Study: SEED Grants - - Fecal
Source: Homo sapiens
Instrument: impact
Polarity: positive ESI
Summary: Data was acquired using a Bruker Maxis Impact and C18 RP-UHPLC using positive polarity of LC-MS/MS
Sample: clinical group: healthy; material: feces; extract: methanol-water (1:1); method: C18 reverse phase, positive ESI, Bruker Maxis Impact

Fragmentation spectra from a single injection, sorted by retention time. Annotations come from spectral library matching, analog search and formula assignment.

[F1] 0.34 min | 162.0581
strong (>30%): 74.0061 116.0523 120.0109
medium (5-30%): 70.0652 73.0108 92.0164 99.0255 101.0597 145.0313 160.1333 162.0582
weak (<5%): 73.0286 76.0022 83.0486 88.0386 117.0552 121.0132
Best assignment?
Likely formula C6H11NO2S ([M+H]+, ion C6H12NO2S+). Likely class: Carboxylic acids and derivatives. Confidence 0.99.
Annotated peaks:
70.0652 C4H8N+
73.0108 C3H5S+
74.0061 C2H4NS+
88.0386 C3H6NO2+
92.0164 C2H6NOS+
99.0255 C5H7S+
101.0597 C5H9O2+
116.0523 C5H10NS+
120.0109 C3H6NO2S+
145.0313 C6H9O2S+
162.0582 C6H12NO2S+ precursor
Chance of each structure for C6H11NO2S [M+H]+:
S-allyl-L-cysteine, C=CCSCC(N)C(=O)O, p=37%
none of these, p=63%

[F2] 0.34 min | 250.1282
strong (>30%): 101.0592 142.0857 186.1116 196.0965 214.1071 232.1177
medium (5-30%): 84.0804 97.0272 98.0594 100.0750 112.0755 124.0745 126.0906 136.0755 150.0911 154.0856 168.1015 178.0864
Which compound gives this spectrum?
Likely formula C10H19NO6 ([M+H]+, ion C10H20NO6+). Confidence 0.99.
Annotated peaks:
84.0804 C5H10N+
97.0272 C5H5O2+
98.0594 C5H8NO+
100.0750 C5H10NO+
101.0592 C5H9O2+
112.0755 C6H10NO+
124.0745 C7H10NO+
126.0906 C7H12NO+
136.0755 C8H10NO+
142.0857 C7H12NO2+
150.0911 C9H12NO+
154.0856 C8H12NO2+
168.1015 C9H14NO2+
178.0864 C10H12NO2+
186.1116 C9H16NO3+
196.0965 C10H14NO3+
214.1071 C10H16NO4+
232.1177 C10H18NO5+
Chance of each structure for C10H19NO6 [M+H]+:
O=C(O)CCCCNCC1(O)OCC(O)C1O, p=15%
O=C(O)CCCCNCC(=O)C(O)C(O)CO (in silico), p=8%
none of these, p=77%

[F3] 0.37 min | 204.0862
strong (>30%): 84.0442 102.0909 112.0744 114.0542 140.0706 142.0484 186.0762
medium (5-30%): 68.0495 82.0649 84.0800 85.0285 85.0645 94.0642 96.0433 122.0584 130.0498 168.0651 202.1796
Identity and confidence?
Ion formula C8H14NO5+; adduct and structure open. Likely class: Carboxylic acids and derivatives. Confidence 1.00.
Annotated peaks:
68.0495 C4H6N+
82.0649 C5H8N+
84.0442 C4H6NO+
84.0800 C5H10N+
85.0285 C4H5O2+
85.0645 C5H9O+
94.0642 C6H8N+
96.0433 C5H6NO+
102.0909 C5H12NO+
112.0744 C6H10NO+
114.0542 C5H8NO2+
122.0584 C7H8NO+
130.0498 C5H8NO3+
140.0706 C7H10NO2+
142.0484 C6H8NO3+
168.0651 C8H10NO3+
186.0762 C8H12NO4+

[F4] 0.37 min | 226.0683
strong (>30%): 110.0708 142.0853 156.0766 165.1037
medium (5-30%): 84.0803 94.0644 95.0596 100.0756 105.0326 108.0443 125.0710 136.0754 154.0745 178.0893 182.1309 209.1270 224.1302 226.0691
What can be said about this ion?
Likely formula C8H13NO5 ([M+Na]+, ion C8H13NNaO5+). Likely class: Carboxylic acids and derivatives. Another ion of the same compound would help confirm this. Confidence 0.90.
Annotated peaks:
84.0803 C5H10N+
94.0644 C6H8N+
100.0756 C5H10NO+
105.0326 C7H5O+
108.0443 C6H6NO+
142.0853 C7H12NO2+
226.0691 C8H13NNaO5+ precursor

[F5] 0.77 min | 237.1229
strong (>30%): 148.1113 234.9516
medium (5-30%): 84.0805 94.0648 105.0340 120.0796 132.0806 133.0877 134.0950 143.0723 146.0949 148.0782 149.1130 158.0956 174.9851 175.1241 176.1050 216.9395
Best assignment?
Ion formula C12H17N2O3+; adduct and structure open. Confidence 0.99.
Annotated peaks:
84.0805 C5H10N+
94.0648 C6H8N+
105.0340 C7H5O+
120.0796 C8H10N+
132.0806 C9H10N+
134.0950 C9H12N+
146.0949 C10H12N+
148.1113 C10H14N+
158.0956 C11H12N+
175.1241 C11H15N2+
176.1050 C11H14NO+

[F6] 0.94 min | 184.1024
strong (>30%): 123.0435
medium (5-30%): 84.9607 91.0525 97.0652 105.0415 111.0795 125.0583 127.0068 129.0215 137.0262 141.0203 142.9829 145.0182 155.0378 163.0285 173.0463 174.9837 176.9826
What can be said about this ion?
Unknown.

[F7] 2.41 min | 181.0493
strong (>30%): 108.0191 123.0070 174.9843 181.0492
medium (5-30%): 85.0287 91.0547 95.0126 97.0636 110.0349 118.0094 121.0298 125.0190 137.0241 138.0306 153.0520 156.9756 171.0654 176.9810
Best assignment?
Ion formula C9H9O4+; adduct and structure open. Confidence 0.98.
Annotated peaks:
85.0287 C4H5O2+
91.0547 C7H7+
95.0126 C5H3O2+
97.0636 C6H9O+
121.0298 C7H5O2+
137.0241 C7H5O3+
181.0492 C9H9O4+ precursor

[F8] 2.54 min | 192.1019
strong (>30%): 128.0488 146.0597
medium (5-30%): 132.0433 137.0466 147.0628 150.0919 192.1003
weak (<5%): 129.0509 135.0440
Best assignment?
Ion formula C11H14NO2+; adduct and structure open. Confidence 0.99.
Annotated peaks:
128.0488 C9H6N+
132.0433 C8H6NO+
146.0597 C9H8NO+
150.0919 C9H12NO+
192.1003 C11H14NO2+ precursor

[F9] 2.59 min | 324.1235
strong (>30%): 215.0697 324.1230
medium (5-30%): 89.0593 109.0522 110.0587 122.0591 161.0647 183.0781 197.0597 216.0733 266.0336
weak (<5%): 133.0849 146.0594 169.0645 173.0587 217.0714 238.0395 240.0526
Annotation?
Ion formula C19H18NO4+; adduct and structure open. Confidence 0.95.
Annotated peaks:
110.0587 C6H8NO+
122.0591 C7H8NO+
169.0645 C12H9O+
183.0781 C13H11O+
197.0597 C13H9O2+
215.0697 C13H11O3+
324.1230 C19H18NO4+ precursor

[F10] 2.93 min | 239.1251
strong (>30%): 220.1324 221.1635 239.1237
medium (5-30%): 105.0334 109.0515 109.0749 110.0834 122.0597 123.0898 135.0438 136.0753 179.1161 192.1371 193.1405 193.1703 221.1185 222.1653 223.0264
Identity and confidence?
No annotation.

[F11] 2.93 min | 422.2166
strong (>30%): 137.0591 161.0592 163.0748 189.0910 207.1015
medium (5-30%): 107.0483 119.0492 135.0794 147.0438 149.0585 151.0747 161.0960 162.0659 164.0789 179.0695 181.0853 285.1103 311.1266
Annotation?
Likely formula C22H28O7 ([M+NH4]+, ion C22H32NO7+). Confidence 0.98.
Annotated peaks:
107.0483 C7H7O+
119.0492 C8H7O+
135.0794 C9H11O+
137.0591 C8H9O2+
147.0438 C9H7O2+
149.0585 C9H9O2+
151.0747 C9H11O2+
161.0592 C10H9O2+
161.0960 C11H13O+
163.0748 C10H11O2+
179.0695 C10H11O3+
181.0853 C10H13O3+
189.0910 C12H13O2+
207.1015 C12H15O3+
311.1266 C19H19O4+

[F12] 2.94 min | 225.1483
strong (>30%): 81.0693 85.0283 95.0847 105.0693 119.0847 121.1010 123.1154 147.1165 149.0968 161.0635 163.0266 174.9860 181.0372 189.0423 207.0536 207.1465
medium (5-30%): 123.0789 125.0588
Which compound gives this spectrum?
Ion formula C13H21O3+; adduct and structure open. Confidence 0.91.
Annotated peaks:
81.0693 C6H9+
85.0283 C4H5O2+
95.0847 C7H11+
105.0693 C8H9+
119.0847 C9H11+
121.1010 C9H13+
123.0789 C8H11O+
123.1154 C9H15+
125.0588 C7H9O2+
147.1165 C11H15+
149.0968 C10H13O+

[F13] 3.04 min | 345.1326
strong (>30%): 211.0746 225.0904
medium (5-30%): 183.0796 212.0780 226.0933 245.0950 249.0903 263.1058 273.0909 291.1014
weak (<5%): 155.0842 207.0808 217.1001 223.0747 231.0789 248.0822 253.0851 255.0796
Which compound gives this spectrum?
Likely formula C19H20O6 ([M+H]+, ion C19H21O6+). Confidence 0.96.
Annotated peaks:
183.0796 C13H11O+
207.0808 C15H11O+
211.0746 C14H11O2+
223.0747 C15H11O2+
225.0904 C15H13O2+
245.0950 C18H13O+
249.0903 C17H13O2+
253.0851 C16H13O3+
263.1058 C18H15O2+
273.0909 C19H13O2+
291.1014 C19H15O3+
Chance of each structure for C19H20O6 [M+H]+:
carpinontriol B, O=C1CCc2ccc(O)c(c2)-c2cc(ccc2O)CC(O)C(O)C1O, p=13%
Carpinontriol A, O=C1CC(O)C(O)Cc2ccc(O)c(c2)-c2cc(ccc2O)CC1O, p=11%
O=C1CC(O)Cc2ccc(O)c(c2)-c2cc(ccc2O)CC(O)C1O, p=4%
none of these, p=72%

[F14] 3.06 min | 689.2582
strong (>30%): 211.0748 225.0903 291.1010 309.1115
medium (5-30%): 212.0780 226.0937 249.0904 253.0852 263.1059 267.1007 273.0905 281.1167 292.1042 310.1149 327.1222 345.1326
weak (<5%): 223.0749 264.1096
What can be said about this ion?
Ion formula C38H41O12+; adduct and structure open. Confidence 0.95.
Annotated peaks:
211.0748 C14H11O2+
223.0749 C15H11O2+
225.0903 C15H13O2+
249.0904 C17H13O2+
253.0852 C16H13O3+
263.1059 C18H15O2+
267.1007 C17H15O3+
273.0905 C19H13O2+
281.1167 C18H17O3+
291.1010 C19H15O3+
309.1115 C19H17O4+
327.1222 C19H19O5+
345.1326 C19H21O6+
Chance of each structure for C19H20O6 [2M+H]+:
carpinontriol B, O=C1CCc2ccc(O)c(c2)-c2cc(ccc2O)CC(O)C(O)C1O, p=27%
Carpinontriol A, O=C1CC(O)C(O)Cc2ccc(O)c(c2)-c2cc(ccc2O)CC1O, p=15%
O=C1CC(O)Cc2ccc(O)c(c2)-c2cc(ccc2O)CC(O)C1O, p=4%
none of these, p=54%

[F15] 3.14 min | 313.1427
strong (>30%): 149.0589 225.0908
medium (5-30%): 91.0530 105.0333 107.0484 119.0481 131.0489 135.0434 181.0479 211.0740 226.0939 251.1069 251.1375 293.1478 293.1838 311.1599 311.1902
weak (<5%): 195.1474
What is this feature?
Ion formula C19H21O4+; adduct and structure open. Confidence 0.99.
Annotated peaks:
91.0530 C7H7+
105.0333 C7H5O+
107.0484 C7H7O+
119.0481 C8H7O+
131.0489 C9H7O+
135.0434 C8H7O2+
149.0589 C9H9O2+
181.0479 C9H9O4+
211.0740 C14H11O2+
225.0908 C15H13O2+
251.1069 C17H15O2+
Chance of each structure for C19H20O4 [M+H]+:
O=C1CCc2ccc(cc2)Oc2cc(ccc2O)CCC(O)C1, p=11%
none of these, p=89%

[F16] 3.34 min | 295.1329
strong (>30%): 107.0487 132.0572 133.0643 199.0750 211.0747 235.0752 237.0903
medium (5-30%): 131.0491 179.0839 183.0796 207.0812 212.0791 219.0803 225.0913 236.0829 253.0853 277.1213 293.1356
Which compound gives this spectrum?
Likely formula C19H18O3 ([M+H]+, ion C19H19O3+). Confidence 0.97.
Annotated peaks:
107.0487 C7H7O+
131.0491 C9H7O+
133.0643 C9H9O+
179.0839 C14H11+
183.0796 C13H11O+
199.0750 C13H11O2+
207.0812 C15H11O+
211.0747 C14H11O2+
219.0803 C16H11O+
225.0913 C15H13O2+
235.0752 C16H11O2+
237.0903 C16H13O2+
253.0853 C16H13O3+
277.1213 C19H17O2+
Chance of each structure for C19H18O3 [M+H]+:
O=C1C=CCCc2ccc(O)c(c2)-c2cc(ccc2O)CC1, p=7%
O=C1C=CCCc2ccc(cc2)Oc2cc(ccc2O)CC1 (in silico), p=3%
none of these, p=90%

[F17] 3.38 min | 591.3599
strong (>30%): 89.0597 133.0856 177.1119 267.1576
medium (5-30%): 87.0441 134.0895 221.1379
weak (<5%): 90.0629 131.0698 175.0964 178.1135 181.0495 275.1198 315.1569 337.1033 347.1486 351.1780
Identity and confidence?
Formula C26H54O14, ion [M+H]+. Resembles HO-PEG13-OH (OCCOCCOCCOCCOCCOCCOCCOCCOCCOCCOCCOCCOCCO) but not peak for peak; possibly an isomer.
Annotated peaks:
87.0441 C4H7O2+
89.0597 C4H9O2+
131.0698 C6H11O3+
133.0856 C6H13O3+
175.0964 C8H15O4+
177.1119 C8H17O4+
221.1379 C10H21O5+
315.1569 C19H23O4+

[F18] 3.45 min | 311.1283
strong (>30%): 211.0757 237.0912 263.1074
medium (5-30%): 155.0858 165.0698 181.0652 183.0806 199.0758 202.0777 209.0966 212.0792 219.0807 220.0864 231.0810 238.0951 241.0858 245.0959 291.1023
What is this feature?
Ion formula C19H19O4+; adduct and structure open. May be an in-source fragment. Confidence 0.92.
Annotated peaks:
155.0858 C12H11+
165.0698 C13H9+
181.0652 C13H9O+
183.0806 C13H11O+
199.0758 C13H11O2+
209.0966 C15H13O+
211.0757 C14H11O2+
219.0807 C16H11O+
231.0810 C17H11O+
237.0912 C16H13O2+
241.0858 C15H13O3+
245.0959 C18H13O+
263.1074 C18H15O2+

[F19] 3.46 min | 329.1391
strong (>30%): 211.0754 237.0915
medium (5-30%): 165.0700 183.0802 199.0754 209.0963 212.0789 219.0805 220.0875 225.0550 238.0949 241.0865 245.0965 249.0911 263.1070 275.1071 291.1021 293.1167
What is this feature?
Ion formula C19H21O5+; adduct and structure open. Confidence 1.00.
Annotated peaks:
165.0700 C13H9+
183.0802 C13H11O+
199.0754 C13H11O2+
209.0963 C15H13O+
211.0754 C14H11O2+
219.0805 C16H11O+
225.0550 C14H9O3+
237.0915 C16H13O2+
241.0865 C15H13O3+
245.0965 C18H13O+
249.0911 C17H13O2+
263.1070 C18H15O2+
275.1071 C19H15O2+
293.1167 C19H17O3+

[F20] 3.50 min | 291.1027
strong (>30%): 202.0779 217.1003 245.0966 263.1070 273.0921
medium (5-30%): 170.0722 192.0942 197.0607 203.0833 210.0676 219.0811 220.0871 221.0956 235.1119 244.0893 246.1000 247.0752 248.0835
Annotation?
Ion formula C19H15O3+; adduct and structure open. Confidence 1.00.
Annotated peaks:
197.0607 C13H9O2+
217.1003 C17H13+
219.0811 C16H11O+
221.0956 C16H13O+
235.1119 C17H15O+
245.0966 C18H13O+
247.0752 C17H11O2+
263.1070 C18H15O2+
273.0921 C19H13O2+

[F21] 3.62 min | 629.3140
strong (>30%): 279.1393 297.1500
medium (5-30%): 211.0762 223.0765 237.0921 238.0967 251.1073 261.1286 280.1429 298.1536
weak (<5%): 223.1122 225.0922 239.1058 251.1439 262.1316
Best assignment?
Ion formula C38H45O8+; adduct and structure open. Confidence 0.99.
Annotated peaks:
211.0762 C14H11O2+
223.0765 C15H11O2+
223.1122 C16H15O+
237.0921 C16H13O2+
251.1073 C17H15O2+
251.1439 C18H19O+
261.1286 C19H17O+
279.1393 C19H19O2+

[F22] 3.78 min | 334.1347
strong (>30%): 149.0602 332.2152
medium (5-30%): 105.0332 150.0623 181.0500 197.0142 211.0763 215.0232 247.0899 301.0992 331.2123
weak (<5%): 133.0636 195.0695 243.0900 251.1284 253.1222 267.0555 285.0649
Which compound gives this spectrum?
Unknown.

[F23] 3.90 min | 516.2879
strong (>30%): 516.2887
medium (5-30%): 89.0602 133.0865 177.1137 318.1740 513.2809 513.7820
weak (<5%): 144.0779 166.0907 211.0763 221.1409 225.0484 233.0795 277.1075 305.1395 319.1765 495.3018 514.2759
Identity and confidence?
Unknown.

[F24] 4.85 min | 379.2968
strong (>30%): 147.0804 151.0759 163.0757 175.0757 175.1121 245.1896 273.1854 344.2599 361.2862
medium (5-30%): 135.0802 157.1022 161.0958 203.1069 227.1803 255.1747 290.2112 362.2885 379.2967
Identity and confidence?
Likely formula C22H38N2O3 ([M+H]+, ion C22H39N2O3+). Confidence 0.77.
Annotated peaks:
135.0802 C9H11O+
147.0804 C10H11O+
151.0759 C9H11O2+
157.1022 C12H13+
161.0958 C11H13O+
163.0757 C10H11O2+
175.0757 C11H11O2+
175.1121 C12H15O+
203.1069 C13H15O2+
245.1896 C17H25O+
290.2112 C18H28NO2+
344.2599 C22H34NO2+
361.2862 C22H37N2O2+
379.2967 C22H39N2O3+ precursor

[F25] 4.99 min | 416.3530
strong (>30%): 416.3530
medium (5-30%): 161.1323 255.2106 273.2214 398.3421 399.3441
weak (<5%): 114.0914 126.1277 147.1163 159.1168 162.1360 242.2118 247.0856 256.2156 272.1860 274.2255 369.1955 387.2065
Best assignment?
Formula C27H45NO2, ion [M+H]+. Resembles Tomatidine (CC1CCC2(NC1)OC1CC3C4CCC5CC(O)CCC5(C)C4CCC3(C)C1C2C) but not peak for peak; possibly an isomer.
Annotated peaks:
114.0914 C6H12NO+
126.1277 C8H16N+
147.1163 C11H15+
159.1168 C12H15+
161.1323 C12H17+
255.2106 C19H27+
273.2214 C19H29O+
398.3421 C27H44NO+
416.3530 C27H46NO2+ precursor

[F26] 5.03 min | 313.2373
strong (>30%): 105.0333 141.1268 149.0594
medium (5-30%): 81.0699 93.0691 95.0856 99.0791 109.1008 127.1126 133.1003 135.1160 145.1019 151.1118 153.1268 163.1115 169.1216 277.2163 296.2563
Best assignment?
Ion formula C18H33O4+; adduct and structure open. Confidence 0.98.
Annotated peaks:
81.0699 C6H9+
93.0691 C7H9+
95.0856 C7H11+
99.0791 C6H11O+
105.0333 C7H5O+
109.1008 C8H13+
127.1126 C8H15O+
133.1003 C10H13+
135.1160 C10H15+
141.1268 C9H17O+
145.1019 C11H13+
149.0594 C9H9O2+
151.1118 C10H15O+
153.1268 C10H17O+
163.1115 C11H15O+
169.1216 C10H17O2+
277.2163 C18H29O2+

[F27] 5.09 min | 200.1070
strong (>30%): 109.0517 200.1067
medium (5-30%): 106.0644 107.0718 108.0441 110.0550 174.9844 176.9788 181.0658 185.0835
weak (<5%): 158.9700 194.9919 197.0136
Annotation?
Likely formula C13H13NO ([M+H]+, ion C13H14NO+). Confidence 0.95.
Annotated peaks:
106.0644 C7H8N+
108.0441 C6H6NO+
200.1067 C13H14NO+ precursor

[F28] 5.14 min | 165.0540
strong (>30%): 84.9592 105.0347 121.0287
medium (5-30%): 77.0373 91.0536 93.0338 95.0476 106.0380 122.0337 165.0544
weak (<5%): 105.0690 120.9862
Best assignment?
Ion formula C9H9O3+; adduct and structure open. Confidence 1.00.
Annotated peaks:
77.0373 C6H5+
91.0536 C7H7+
93.0338 C6H5O+
95.0476 C6H7O+
105.0347 C7H5O+
121.0287 C7H5O2+
165.0544 C9H9O3+ precursor

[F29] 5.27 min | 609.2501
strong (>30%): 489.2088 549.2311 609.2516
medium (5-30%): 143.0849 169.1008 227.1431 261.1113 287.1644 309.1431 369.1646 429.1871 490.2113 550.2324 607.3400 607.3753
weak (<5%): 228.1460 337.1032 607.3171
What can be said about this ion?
Likely formula C28H42O13 ([M+Na]+, ion C28H42NaO13+). Confidence 0.95.
Annotated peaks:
143.0849 C11H11+
169.1008 C13H13+
227.1431 C16H19O+
287.1644 C18H23O3+
309.1431 C18H22NaO3+
369.1646 C20H26NaO5+
429.1871 C22H30NaO7+
609.2516 C28H42NaO13+ precursor
